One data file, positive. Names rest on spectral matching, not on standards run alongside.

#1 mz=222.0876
strong (>30%): 134.0601 [C8H8NO+ loss of C2H4N2O2] 204.0771 [C10H10N3O2+ loss of H2O] 222.0885 [C10H12N3O3+ (precursor)]
medium (5-30%): 176.1067
weak (<5%): 57.0002 101.0599 120.0038 195.0650
ID: Best ion formula, uncertain: C10H12N3O3+. Retention time: 0.7 min.

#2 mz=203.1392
strong (>30%): 86.0965 [C5H12N+] 124.0757 [C7H10NO+ loss of C2H9NO2] 132.1020 [C6H14NO2+ loss of C3H5NO]
medium (5-30%): 70.0655 [C4H8N+] 84.0447 [C4H6NO+] 84.0810 [C5H10N+] 126.0547 [C6H8NO2+ loss of C3H11NO] 138.0553 142.0859 [C7H12NO2+ loss of C2H7NO] 157.1337 [C8H17N2O+ loss of CH2O2]
ID: Ion C9H19N2O3+, likely [M+H]+ of C9H18N2O3; structure open. Retention time: 0.5 min.
Candidates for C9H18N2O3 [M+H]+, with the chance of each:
  Ala-Leu, CC(C)CC(NC(=O)C(C)N)C(=O)O 0.20
  2-(3-aminopropanoylamino)-3-methylpentanoic acid, CCC(C)C(NC(=O)CCN)C(=O)O 0.07
  Ala-Ile, CCC(C)C(NC(=O)C(C)N)C(=O)O 0.05
  other 0.68

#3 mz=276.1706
strong (>30%): 259.1440 [C15H19N2O2+ loss of NH3] 276.1708 [C15H22N3O2+ (precursor)]
medium (5-30%): 84.0810 [C5H10N+] 91.0542 [C7H7+] 112.0758 [C6H10NO+] 120.0809 [C8H10N+] 129.1021 [C6H13N2O+] 138.0551 [C7H8NO2+] 175.0870 [C10H11N2O+] 231.1487 [C14H19N2O+ loss of CH3NO]
ID: Composition C15H22N3O2+; not identified further. Likely class: Carboxylic acids and derivatives. Retention time: 0.6 min.
Candidates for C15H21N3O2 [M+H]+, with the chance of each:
  3-(4-aminobutyl)-6-benzylpiperazine-2,5-dione, NCCCCC1NC(=O)C(Cc2ccccc2)NC1=O 0.41
  other 0.59

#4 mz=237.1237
strong (>30%): 72.0811 [C4H10N+] 120.0808 [C8H10N+] 219.1130 [C12H15N2O2+ loss of H2O] 220.1339 237.1223 [C12H17N2O3+ (precursor)]
medium (5-30%): 62.0194 107.0489 [C7H7O+] 138.0514 142.1516 177.0548 [C10H9O3+ loss of C2H8N2]
ID: Ion C12H17N2O3+, likely [M+H]+ of C12H16N2O3; structure open. Retention time: 0.6 min.

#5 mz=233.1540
strong (>30%): 135.0804 [C9H11O+ loss of C6H10O] 173.1327 [C13H17+ loss of C2H4O2] 215.1429 [C15H19O+ loss of H2O] 233.1527 [C15H21O2+ (precursor)]
medium (5-30%): 131.0853 [C10H11+] 133.1013 [C10H13+] 145.1010 [C11H13+ loss of C4H8O2] 146.0601 187.1471 [C14H19+ loss of CH2O2] 216.1134
ID: Composition C15H21O2+; not identified further. Retention time: 2.3 min.

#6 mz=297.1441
strong (>30%): 192.1020 [C11H14NO2+] 297.1443 [C14H21N2O5+ (precursor)]
medium (5-30%): 84.0812 [C5H10N+] 126.0551 [C6H8NO2+] 194.1178 [C11H16NO2+] 210.1123 [C11H16NO3+ loss of C3H5NO2] 255.1336 [C12H19N2O4+ loss of C2H2O]
weak (<5%): 86.0966 [C5H12N+] 193.1050 279.1345 [C14H19N2O4+ loss of H2O]
ID: Ion C14H21N2O5+, likely [M+H]+ of C14H20N2O5; structure open. Likely class: Carboxylic acids and derivatives. Retention time: 0.5 min.
Candidates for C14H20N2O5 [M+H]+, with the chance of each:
  CC(=O)NC(CCCCn1cc(O)c(=O)cc1C)C(=O)O (in silico) 0.10
  CC(=O)NC(CCCCn1ccc(=O)c(O)c1C)C(=O)O (in silico) 0.05
  CC(=O)NC(CCCCNCC(=O)c1ccco1)C(=O)O (in silico) 0.03
  other 0.82

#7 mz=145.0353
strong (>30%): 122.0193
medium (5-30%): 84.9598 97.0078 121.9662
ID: Not annotated. Retention time: 1.8 min.

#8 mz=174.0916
strong (>30%): 174.0912 [C11H12NO+ (precursor)]
medium (5-30%): 146.0601 [C9H8NO+ loss of C2H4]
weak (<5%): 78.8732 95.9280 132.0804 [C9H10N+ loss of C2H2O] 133.9265
ID: Ion C11H12NO+, likely [M+H]+ of C11H11NO; structure open. Retention time: 1.4 min.

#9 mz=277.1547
strong (>30%): 86.0965 [C5H12N+] 136.0757 [C8H10NO+]
medium (5-30%): 66.0120 84.0808 107.0494 [C7H7O+] 171.1116 176.0707 249.1602 [C14H21N2O2+ loss of CO] 260.0925 277.1547 [C15H21N2O3+ (precursor)]
ID: Level 3: C15H20N2O3 | [M+H]+ | Cyclo(Tyr-Leu) or isomer | CC(C)CC1NC(=O)C(Cc2ccc(O)cc2)NC1=O. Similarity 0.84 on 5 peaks. Retention time: 2.4 min.

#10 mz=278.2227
strong (>30%): 72.0810 [C4H10N+] 116.0706 136.0758 [C8H10NO+] 190.1226 [C12H16NO+ loss of C4H12N2] 278.2224 [C16H28N3O+ (precursor)]
medium (5-30%): 70.0655 [C4H8N+] 191.1269 207.1490 [C12H19N2O+ loss of C4H9N] 261.1959 [C16H25N2O+ loss of NH3]
weak (<5%): 226.9268
ID: Ion C16H28N3O+, likely [M+H]+ of C16H27N3O; structure open. Retention time: 0.6 min.
Candidates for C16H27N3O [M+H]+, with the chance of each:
  NCCCCNCCCNC(=O)CCc1ccccc1 (in silico) 0.14
  CCc1ccc(C(=O)NCCCNCCCCN)cc1 (in silico) 0.05
  NCCCNCCCCNC(=O)CCc1ccccc1 (in silico) 0.03
  other 0.78

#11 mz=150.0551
strong (>30%): 150.0551 [C8H8NO2+ (precursor)]
medium (5-30%): 122.0602 [C7H8NO+ loss of CO]
weak (<5%): 90.9033 94.0652 [C6H8N+ loss of C2O2] 95.0490 [C6H7O+ loss of C2HNO] 121.0283 [C7H5O2+ loss of CH3N] 122.0189 128.0200 131.9297 133.0290 [C8H5O2+ loss of NH3]
ID: Composition C8H8NO2+; not identified further. Retention time: 0.6 min.

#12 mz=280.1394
strong (>30%): 84.0809 [C5H10N+] 128.0708 [C6H10NO2+] 130.0864 [C6H12NO2+] 262.1287 [C11H20NO6+ loss of H2O]
medium (5-30%): 70.0654 [C4H8N+] 101.0597 [C5H9O2+] 112.0757 [C6H10NO+] 196.0956 [C10H14NO3+ loss of CH8O4] 244.1181 [C11H18NO5+ loss of 2 H2O] 280.1396 [C11H22NO7+ (precursor)]
ID: Ion C11H22NO7+, likely [M+H]+ of C11H21NO7; structure open. Retention time: 0.3 min.
Candidates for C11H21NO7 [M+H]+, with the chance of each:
  CC(C)C(NCC(=O)C(O)C(O)C(O)CO)C(=O)O 0.14
  N-(1-Deoxy-1-fructosyl)valine, CC(C)C(NCC1(O)OC(CO)C(O)C1O)C(=O)O 0.11
  N-(1-deoxy-fructopyranos-1-yl)-valine betaine, CC(C)C(NCC1(O)OCC(O)C(O)C1O)C(=O)O 0.09
  other 0.66

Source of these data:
Organism: Rattus norvegicus
Acquired on: Q Exactive
Material: cecum
Extract: 50% MeOH
Method: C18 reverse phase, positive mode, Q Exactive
Setting: site MI
Study: CMI - SEED - Cecum Metabolomics
